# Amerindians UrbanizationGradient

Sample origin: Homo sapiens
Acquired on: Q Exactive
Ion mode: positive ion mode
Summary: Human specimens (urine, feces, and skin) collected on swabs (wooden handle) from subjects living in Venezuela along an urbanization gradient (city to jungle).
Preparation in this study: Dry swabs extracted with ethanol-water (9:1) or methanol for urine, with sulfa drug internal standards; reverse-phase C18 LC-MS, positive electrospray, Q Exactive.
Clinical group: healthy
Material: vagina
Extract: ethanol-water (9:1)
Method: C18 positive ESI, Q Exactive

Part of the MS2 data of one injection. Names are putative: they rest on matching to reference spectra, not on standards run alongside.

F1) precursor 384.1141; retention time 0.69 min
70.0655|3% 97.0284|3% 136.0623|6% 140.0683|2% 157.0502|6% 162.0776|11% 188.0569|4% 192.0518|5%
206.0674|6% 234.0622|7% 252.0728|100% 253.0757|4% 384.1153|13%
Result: Fragment formulas: 162.0776 C7H8N5+, 136.0623 C5H6N5+. C14H17N5O8, seen as [M+H]+. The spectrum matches S-N6-succinyladenosine, C(=O)(O)C(CC(=O)O)Nc1ncnc2c1ncn2C1OC(CO)C(O)C1O (MSI level 2). Class: Purine nucleosides.

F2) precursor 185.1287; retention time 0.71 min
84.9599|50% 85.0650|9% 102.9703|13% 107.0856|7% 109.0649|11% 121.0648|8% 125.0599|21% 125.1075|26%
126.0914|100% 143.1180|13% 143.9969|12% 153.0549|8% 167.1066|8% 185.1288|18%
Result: Likely formula C9H16N2O2 ([M+H]+, ion C9H17N2O2+).
Candidates for C9H16N2O2 [M+H]+, with the chance of each: N-[3-(2-oxopyrrolidin-1-yl)propyl]acetamide, CC(=O)NCCCN1CCCC1=O, p=49%; not listed, p=51%

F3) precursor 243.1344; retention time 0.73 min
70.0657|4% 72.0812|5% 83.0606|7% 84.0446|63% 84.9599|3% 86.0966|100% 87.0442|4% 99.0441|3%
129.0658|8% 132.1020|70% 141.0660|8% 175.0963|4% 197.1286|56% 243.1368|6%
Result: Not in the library, but it fragments like Pyroglutamylvaline (CC(C)C(NC(=O)C1CCC(=O)N1)C(=O)O) offset by +14.0157 = +CH2. That gives C11H18N2O4 ([M+H]+). Probably one more CH2 (methylated form or homolog); the site is not known. The scaffold is a hypothesis.

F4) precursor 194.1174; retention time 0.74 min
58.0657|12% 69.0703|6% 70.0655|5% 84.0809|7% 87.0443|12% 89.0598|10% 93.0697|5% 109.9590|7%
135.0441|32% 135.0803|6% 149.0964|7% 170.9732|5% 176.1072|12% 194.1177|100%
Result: Ion formula C11H16NO2+; adduct and structure open.

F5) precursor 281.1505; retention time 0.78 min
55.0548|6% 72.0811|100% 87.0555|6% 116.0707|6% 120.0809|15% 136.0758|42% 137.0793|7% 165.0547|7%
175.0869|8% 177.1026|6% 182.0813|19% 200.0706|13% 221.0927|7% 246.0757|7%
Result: Characteristic ions: 136.0758 tyrosine immonium, 72.0811 valine immonium. Formula C14H20N2O4, ion [M+H]+. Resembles Val-Tyr (CC(C)C(N)C(=O)NC(Cc1ccc(O)cc1)C(=O)O) but not peak for peak; possibly an isomer. Belongs to Organic acids and derivatives > Carboxylic acids and derivatives.

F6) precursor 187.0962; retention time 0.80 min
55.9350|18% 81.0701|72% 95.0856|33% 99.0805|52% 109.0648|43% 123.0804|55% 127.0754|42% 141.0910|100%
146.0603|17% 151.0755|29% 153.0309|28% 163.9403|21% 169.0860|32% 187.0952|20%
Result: Ion formula C9H15O4+; adduct and structure open.

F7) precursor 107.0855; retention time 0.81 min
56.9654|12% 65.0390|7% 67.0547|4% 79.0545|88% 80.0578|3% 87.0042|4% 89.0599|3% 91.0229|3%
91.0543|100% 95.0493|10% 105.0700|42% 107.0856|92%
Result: Ion formula C8H11+; adduct and structure open.
Candidates for C8H12O [M+H-H2O]+, with the chance of each: 2,5-dimethylcyclohexa-2,4-dien-1-ol, CC1=CC=C(C)C(O)C1, p=7%; 1,5-dimethylcyclohexa-2,4-dien-1-ol, CC1=CC=CC(C)(O)C1, p=6%; 1,4-dimethylcyclohexa-2,4-dien-1-ol, CC1=CCC(C)(O)C=C1, p=5%; not listed, p=82%

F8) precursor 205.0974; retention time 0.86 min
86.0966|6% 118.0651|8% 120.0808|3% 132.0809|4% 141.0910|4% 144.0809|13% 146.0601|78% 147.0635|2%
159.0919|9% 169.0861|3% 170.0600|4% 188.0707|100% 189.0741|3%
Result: Level 2: Tryptophan | C11H12N2O2 | [M+H]+ | NC(Cc1c[nH]c2ccccc12)C(=O)O Ambiguous: O=C(O)CNCc1c[nH]c2ccccc12 fits too. Compound class: Organoheterocyclic compounds > Indoles and derivatives.

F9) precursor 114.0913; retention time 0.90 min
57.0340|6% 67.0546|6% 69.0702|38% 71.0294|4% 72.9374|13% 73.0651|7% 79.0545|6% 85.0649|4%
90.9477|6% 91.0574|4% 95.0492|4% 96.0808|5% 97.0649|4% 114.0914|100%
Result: Peaks explained: 73.0651 C4H9O+, 69.0702 C5H9+, 57.0340 C3H5O+. Ion formula C6H12NO+; adduct and structure open.

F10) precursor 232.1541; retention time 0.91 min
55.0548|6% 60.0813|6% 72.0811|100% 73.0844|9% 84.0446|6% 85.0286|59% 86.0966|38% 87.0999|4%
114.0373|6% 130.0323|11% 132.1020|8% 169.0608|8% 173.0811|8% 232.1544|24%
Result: CAR 4:0, C11H21NO4, [M+H]+; acylcarnitine by its class-specific fragments.

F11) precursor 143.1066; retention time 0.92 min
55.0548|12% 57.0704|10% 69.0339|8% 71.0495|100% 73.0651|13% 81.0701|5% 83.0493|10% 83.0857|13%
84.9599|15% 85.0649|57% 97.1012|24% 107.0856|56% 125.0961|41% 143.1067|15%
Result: Likely formula C8H14O2 ([M+H]+, ion C8H15O2+).

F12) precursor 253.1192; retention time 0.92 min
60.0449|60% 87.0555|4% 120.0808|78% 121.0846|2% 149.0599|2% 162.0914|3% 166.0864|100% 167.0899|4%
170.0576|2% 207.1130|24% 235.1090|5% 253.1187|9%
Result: Neutral losses: C3H5NO2 (a serine residue) to 166.0864. Diagnostic: 120.0808 phenylalanine immonium. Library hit: Ser-phe; C12H16N2O4; [M+H]+; NC(CO)C(=O)NC(Cc1ccccc1)C(=O)O. (Organic acids and derivatives > Carboxylic acids and derivatives)

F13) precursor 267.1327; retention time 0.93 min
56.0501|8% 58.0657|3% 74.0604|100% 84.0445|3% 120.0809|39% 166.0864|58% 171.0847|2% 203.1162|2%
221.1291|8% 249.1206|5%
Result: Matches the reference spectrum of H-Thr-Phe-OH. Formula C13H18N2O4, ion [M+H]+, structure CC(O)C(N)C(=O)NC(Cc1ccccc1)C(=O)O. Compound class: Organic acids and derivatives / Carboxylic acids and derivatives.

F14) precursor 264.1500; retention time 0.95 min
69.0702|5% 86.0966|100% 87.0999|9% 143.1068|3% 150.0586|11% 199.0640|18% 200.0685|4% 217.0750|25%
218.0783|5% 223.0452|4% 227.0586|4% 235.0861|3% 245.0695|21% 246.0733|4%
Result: Unassigned.

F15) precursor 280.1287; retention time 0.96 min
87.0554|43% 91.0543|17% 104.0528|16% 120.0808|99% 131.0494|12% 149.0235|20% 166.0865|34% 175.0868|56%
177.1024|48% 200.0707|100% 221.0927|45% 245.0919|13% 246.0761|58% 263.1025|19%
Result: Putatively asparaginyl-phenylalanine (C13H17N3O4, [M+H]+): c1ccccc1CC(NC(=O)C(N)CC(N)=O)C(=O)O Isomers are not excluded. Compound class: Organic acids and derivatives / Carboxylic acids and derivatives.

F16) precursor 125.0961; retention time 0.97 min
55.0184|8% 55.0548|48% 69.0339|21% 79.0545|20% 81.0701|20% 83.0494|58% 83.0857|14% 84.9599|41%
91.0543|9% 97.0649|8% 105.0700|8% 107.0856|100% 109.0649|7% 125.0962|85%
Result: Assigned ions: 107.0856 C8H11+, 83.0494 C5H7O+, 81.0701 C6H9+, 79.0545 C6H7+, 69.0339 C4H5O+, 55.0548 C4H7+. Tentative composition C8H13O+.

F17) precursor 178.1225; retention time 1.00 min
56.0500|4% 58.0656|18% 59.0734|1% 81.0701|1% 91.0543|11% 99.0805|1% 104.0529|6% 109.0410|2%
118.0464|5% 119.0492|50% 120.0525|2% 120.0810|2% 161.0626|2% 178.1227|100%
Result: Ion formula C11H16NO+; adduct and structure open.
Candidates for C11H16NO [M]+, with the chance of each: (3-formylphenyl)methyl-trimethylazanium, C[N+](C)(C)Cc1cccc(C=O)c1, p=30%; (2-formylphenyl)methyl-trimethylazanium, C[N+](C)(C)Cc1ccccc1C=O, p=27%; trimethyl(phenacyl)azanium, C[N+](C)(C)CC(=O)c1ccccc1, p=16%; (4-formylphenyl)methyl-trimethylazanium, C[N+](C)(C)Cc1ccc(C=O)cc1, p=4%; not listed, p=23%

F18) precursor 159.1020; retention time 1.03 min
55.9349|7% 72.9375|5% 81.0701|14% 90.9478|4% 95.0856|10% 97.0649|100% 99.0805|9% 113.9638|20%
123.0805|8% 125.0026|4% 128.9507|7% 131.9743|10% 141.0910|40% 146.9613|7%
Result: Likely formula C8H14O3 ([M+H]+, ion C8H15O3+).

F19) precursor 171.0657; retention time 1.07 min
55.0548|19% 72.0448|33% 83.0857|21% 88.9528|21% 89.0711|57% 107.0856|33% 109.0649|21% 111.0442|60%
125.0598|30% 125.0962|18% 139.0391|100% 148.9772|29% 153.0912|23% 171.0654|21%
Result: Main product ions: 139.0391 C7H7O3+, 125.0598 C7H9O2+, 111.0442 C6H7O2+, 83.0857 C6H11+. Likely formula C8H10O4 ([M+H]+, ion C8H11O4+).

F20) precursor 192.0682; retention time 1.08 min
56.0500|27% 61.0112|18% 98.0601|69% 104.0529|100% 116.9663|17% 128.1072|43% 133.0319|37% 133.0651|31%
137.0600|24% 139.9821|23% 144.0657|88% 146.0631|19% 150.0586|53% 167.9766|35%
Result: Fragments: 144.0657 C6H10NO3+, 104.0529 C4H10NS+, 98.0601 C5H8NO+. C7H13NO3S, [M+H]+: N-acetyl-dl-methionine or an isomer (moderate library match). CSCCC(N=C(C)O)C(=O)O The isomer CCCC(=O)NC(CS)C(=O)O fits about as well. Compound class: Organic acids and derivatives > Carboxylic acids and derivatives.

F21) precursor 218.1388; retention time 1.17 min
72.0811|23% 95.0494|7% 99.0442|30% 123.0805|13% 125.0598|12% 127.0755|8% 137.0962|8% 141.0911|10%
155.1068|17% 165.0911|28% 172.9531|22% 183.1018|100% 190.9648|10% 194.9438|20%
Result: Peaks explained: 183.1018 C10H15O3+, 165.0911 C10H13O2+, 99.0442 C5H7O2+. Ion formula C10H20NO4+; adduct and structure open.

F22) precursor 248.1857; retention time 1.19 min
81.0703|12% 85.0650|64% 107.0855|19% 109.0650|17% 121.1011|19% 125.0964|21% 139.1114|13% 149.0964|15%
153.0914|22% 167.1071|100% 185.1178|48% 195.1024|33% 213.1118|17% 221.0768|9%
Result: Peaks explained: 185.1178 C10H17O3+, 167.1071 C10H15O2+, 85.0650 C5H9O+. Likely formula C12H22O4 ([M+NH4]+, ion C12H26NO4+).

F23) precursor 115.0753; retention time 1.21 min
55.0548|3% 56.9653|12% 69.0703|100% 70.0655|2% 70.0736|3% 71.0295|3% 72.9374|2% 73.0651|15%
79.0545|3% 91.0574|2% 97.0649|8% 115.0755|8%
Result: Likely formula C6H10O2 ([M+H]+, ion C6H11O2+). Likely class: Lactones.
Candidates for C6H10O2 [M+H]+, with the chance of each: Caprolactone, O=C1CCCCCO1, p=27%; 5-Hexanolide, CC1CCCC(=O)O1, p=5%; Gamma-Caprolactone, CCC1CCC(=O)O1, p=4%; not listed, p=64%

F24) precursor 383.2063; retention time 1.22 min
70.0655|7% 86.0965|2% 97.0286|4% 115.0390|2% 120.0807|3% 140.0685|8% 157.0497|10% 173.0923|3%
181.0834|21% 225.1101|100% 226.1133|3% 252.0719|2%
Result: No confident match or formula.

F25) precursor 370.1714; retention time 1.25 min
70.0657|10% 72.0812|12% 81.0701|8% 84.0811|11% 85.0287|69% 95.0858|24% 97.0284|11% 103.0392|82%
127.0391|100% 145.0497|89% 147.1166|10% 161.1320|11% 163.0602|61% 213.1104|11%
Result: Fragment formulas: 163.0602 C6H11O5+, 145.0497 C6H9O4+, 127.0391 C6H7O3+, 103.0392 C4H7O3+, 95.0858 C7H11+, 85.0287 C4H5O2+. Likely formula C14H24O10 ([M+NH4]+, ion C14H28NO10+). Likely class: Saccharolipids.
Candidates for C14H24O10 [M+NH4]+, with the chance of each: CCOC1OC(COC(=O)CC(C)(O)CC(=O)O)C(O)C(O)C1O, p=23%; CCOC1OC(CO)C(OC(=O)CC(C)(O)CC(=O)O)C(O)C1O, p=7%; not listed, p=70%

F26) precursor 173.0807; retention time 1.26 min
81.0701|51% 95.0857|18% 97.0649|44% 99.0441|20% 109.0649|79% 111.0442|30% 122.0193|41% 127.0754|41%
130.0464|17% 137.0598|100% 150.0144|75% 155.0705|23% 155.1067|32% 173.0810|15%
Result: Fragments: 137.0598 C8H9O2+, 109.0649 C7H9O+. Ion formula C8H13O4+; adduct and structure open.

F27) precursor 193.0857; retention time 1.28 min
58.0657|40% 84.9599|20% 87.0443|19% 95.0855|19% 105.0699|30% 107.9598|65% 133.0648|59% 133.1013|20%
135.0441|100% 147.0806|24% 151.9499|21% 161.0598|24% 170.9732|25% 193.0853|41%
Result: Ion formula C11H13O3+; adduct and structure open.

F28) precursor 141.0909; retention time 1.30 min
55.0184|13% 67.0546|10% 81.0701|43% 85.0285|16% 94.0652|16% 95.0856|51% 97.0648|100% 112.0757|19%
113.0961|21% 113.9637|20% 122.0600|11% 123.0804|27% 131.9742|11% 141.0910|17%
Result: Ion formula C8H13O2+; adduct and structure open.
Candidates, with the chance of each: 3-(oxan-2-yl)propanoic acid, O=C(O)CCC1CCCCO1 as [M+H-H2O]+, p=22%; Dimedone, CC1(C)CC(=O)CC(=O)C1 as [M+H]+, p=10%; 5-(1-hydroxy-2-methylpropyl)oxolan-2-one, CC(C)C(O)C1CCC(=O)O1 as [M+H-H2O]+, p=6%; not listed, p=62%

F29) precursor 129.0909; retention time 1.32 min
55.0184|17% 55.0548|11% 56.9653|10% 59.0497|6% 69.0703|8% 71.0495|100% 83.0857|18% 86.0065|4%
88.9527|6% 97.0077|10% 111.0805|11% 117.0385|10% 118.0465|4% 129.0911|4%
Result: Assigned ions: 83.0857 C6H11+, 71.0495 C4H7O+, 55.0548 C4H7+, 55.0184 C3H3O+. Likely formula C7H12O2 ([M+H]+, ion C7H13O2+).

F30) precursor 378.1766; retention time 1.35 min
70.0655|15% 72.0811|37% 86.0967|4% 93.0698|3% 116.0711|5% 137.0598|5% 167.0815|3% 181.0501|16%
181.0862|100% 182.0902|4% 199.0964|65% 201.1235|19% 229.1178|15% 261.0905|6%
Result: Ion formula C16H28NO9+; adduct and structure open.

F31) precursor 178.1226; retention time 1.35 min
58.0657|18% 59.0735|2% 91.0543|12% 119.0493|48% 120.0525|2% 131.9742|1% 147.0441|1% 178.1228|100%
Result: Ion formula C11H16NO+; adduct and structure open. Likely class: Benzene and substituted derivatives.
Candidates for C11H16NO [M]+, with the chance of each: (3-formylphenyl)methyl-trimethylazanium, C[N+](C)(C)Cc1cccc(C=O)c1, p=31%; (2-formylphenyl)methyl-trimethylazanium, C[N+](C)(C)Cc1ccccc1C=O, p=27%; trimethyl(phenacyl)azanium, C[N+](C)(C)CC(=O)c1ccccc1, p=16%; (4-formylphenyl)methyl-trimethylazanium, C[N+](C)(C)Cc1ccc(C=O)cc1, p=4%; not listed, p=22%

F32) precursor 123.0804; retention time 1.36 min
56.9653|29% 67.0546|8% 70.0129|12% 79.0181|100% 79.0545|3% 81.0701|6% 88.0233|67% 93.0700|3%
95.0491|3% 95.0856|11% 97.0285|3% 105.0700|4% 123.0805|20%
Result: Likely formula C8H10O ([M+H]+, ion C8H11O+).

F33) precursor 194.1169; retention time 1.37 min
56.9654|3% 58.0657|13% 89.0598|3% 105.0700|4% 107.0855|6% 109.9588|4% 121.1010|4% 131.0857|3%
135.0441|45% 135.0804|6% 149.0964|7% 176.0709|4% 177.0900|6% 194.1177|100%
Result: Main product ions: 149.0964 C10H13O+, 135.0804 C9H11O+, 135.0441 C8H7O2+. Ion formula C11H16NO2+; adduct and structure open.
